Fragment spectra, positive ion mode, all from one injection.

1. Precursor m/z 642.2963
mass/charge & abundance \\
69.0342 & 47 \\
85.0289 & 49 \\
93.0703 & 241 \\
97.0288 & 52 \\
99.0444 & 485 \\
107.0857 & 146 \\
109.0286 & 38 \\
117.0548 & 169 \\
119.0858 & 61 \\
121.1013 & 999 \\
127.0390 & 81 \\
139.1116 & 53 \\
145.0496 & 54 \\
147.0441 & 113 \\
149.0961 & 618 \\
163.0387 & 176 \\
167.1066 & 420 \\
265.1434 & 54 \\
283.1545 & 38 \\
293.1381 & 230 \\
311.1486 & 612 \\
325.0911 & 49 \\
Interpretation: Ion formula C27H48NO16+; adduct and structure open. Estimated probability 0.99. It comes off at 4.1 min.

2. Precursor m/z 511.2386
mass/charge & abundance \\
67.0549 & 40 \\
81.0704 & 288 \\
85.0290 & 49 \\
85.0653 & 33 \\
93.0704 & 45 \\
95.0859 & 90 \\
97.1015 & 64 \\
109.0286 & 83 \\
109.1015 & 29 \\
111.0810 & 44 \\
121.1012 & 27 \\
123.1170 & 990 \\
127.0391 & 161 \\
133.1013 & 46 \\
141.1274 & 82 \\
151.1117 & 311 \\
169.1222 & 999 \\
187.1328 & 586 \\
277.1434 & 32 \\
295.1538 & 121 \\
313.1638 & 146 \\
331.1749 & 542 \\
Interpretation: Fragment formulas: 169.1222 C10H17O2+, 123.1170 C9H15+. Ion C22H39O13+, likely [M+H]+ of C22H38O13; structure open. Estimated probability 0.85. It comes off at 4.1 min.

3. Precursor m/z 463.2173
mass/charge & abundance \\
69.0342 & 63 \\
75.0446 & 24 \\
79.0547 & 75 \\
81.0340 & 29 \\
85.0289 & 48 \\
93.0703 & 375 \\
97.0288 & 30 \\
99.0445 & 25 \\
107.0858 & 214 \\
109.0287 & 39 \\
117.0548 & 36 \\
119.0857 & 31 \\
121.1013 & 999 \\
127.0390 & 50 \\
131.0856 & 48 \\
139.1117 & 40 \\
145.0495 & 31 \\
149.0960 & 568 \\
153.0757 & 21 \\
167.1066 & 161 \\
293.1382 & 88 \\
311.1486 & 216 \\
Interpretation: Ion formula C21H35O11+; adduct and structure open. Estimated probability 0.96. It comes off at 4.1 min.

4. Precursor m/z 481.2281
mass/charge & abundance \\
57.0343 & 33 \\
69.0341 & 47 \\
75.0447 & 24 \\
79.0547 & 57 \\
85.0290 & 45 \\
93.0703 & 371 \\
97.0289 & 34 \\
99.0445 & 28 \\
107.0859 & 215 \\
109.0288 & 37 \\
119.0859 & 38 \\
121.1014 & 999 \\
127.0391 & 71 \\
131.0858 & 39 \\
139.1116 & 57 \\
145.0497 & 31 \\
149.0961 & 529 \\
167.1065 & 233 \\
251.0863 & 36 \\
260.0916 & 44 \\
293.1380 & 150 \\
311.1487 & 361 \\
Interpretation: Assigned ions: 149.0961 C10H13O+, 121.1014 C9H13+. Ion C21H37O12+, likely [M+H]+ of C21H36O12; structure open. Estimated probability 0.95. It comes off at 4.1 min.

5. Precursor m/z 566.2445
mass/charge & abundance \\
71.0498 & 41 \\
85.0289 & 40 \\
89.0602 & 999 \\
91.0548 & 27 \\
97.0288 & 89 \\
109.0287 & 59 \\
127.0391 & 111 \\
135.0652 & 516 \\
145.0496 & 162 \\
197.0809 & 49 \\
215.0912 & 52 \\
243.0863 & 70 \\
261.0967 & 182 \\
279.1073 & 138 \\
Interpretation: Ion C24H40NO14+, likely [M+NH4]+ of C24H36O14; structure open. Class: Organooxygen compounds. Estimated probability 1.00. It comes off at 4.1 min.

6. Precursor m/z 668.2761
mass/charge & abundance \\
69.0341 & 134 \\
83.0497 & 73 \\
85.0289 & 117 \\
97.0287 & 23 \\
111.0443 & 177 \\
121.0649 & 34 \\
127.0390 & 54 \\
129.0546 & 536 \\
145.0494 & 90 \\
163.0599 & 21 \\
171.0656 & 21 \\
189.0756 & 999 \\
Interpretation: Ion C28H46NO17+, likely [M+NH4]+ of C28H42O17; structure open. Estimated probability 0.99. It comes off at 4.2 min.

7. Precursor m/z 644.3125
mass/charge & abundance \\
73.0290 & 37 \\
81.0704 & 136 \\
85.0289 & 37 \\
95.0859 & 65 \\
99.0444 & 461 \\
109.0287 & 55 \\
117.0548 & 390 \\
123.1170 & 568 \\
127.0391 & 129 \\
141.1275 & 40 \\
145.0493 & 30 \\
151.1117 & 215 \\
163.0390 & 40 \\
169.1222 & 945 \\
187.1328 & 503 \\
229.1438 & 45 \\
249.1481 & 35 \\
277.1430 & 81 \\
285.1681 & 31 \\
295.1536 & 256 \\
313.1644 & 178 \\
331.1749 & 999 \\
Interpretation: Fragment formulas: 331.1749 C16H27O7+, 169.1222 C10H17O2+. Ion formula C27H50NO16+; adduct and structure open. Estimated probability 1.00. It comes off at 4.3 min.

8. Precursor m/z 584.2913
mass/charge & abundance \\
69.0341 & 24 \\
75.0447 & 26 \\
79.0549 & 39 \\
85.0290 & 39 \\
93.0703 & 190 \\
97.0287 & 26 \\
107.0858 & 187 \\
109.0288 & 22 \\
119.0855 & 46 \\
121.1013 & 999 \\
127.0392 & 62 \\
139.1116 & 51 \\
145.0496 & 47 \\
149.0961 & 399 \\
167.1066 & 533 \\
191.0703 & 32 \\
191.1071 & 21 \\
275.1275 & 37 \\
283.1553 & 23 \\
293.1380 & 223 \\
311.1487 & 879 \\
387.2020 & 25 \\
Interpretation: Main product ions: 311.1487 C16H23O6+, 293.1380 C16H21O5+, 167.1066 C10H15O2+, 149.0961 C10H13O+, 121.1013 C9H13+, 93.0703 C7H9+. Ion C25H46NO14+, likely [M+NH4]+ of C25H42O14; structure open. Estimated probability 0.97. It comes off at 4.3 min.

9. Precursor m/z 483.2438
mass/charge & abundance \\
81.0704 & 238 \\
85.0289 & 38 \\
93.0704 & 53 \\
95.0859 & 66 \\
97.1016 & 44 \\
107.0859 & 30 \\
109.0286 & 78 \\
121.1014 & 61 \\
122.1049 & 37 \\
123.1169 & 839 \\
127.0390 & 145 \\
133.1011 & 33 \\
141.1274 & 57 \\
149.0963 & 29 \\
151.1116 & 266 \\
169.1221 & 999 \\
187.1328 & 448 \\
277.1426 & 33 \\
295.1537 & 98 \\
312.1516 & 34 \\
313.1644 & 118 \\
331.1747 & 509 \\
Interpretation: Ion C21H39O12+, likely [M+H]+ of C21H38O12; structure open. Estimated probability 0.97. It comes off at 4.3 min.

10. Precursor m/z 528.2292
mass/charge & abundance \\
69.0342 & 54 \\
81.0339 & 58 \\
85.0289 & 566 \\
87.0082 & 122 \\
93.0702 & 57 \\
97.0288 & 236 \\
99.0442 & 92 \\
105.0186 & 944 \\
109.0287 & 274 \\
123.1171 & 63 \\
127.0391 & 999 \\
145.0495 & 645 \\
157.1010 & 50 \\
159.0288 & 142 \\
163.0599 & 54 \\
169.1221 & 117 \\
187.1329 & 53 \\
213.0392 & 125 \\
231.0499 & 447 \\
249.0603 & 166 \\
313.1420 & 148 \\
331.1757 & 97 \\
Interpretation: Ion C21H38NO14+, likely [M+NH4]+ of C21H34O14; structure open. Estimated probability 0.98. It comes off at 4.4 min.

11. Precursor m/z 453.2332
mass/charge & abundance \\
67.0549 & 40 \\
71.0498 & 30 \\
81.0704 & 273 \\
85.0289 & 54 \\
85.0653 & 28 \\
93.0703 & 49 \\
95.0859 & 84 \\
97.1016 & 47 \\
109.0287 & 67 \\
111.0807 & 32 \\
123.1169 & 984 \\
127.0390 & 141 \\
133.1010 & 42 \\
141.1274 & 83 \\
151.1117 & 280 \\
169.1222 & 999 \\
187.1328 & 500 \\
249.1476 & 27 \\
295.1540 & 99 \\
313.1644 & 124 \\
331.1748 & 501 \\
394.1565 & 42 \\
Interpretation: Main product ions: 331.1748 C16H27O7+, 187.1328 C10H19O3+, 169.1222 C10H17O2+, 123.1169 C9H15+. Ion C20H37O11+, likely [M+H]+ of C20H36O11; structure open. Class: Saccharolipids. Estimated probability 0.98. It comes off at 4.4 min.

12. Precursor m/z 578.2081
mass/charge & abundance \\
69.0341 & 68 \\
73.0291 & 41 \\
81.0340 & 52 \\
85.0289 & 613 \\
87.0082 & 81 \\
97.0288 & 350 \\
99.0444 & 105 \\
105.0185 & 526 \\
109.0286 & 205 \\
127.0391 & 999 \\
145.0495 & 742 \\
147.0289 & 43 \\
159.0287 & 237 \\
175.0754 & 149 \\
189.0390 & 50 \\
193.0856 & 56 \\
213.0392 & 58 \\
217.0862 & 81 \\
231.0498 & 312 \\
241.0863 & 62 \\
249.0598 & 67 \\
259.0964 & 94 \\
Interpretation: Ion C24H36NO15+, likely [M+NH4]+ of C24H32O15; structure open. Estimated probability 0.99. It comes off at 4.4 min.

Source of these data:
Species: Teucrium scorodonia
Mass spectrometer: Orbitrap Fusion
Material: leaf
Setting: botanical garden, adult live plants
Project: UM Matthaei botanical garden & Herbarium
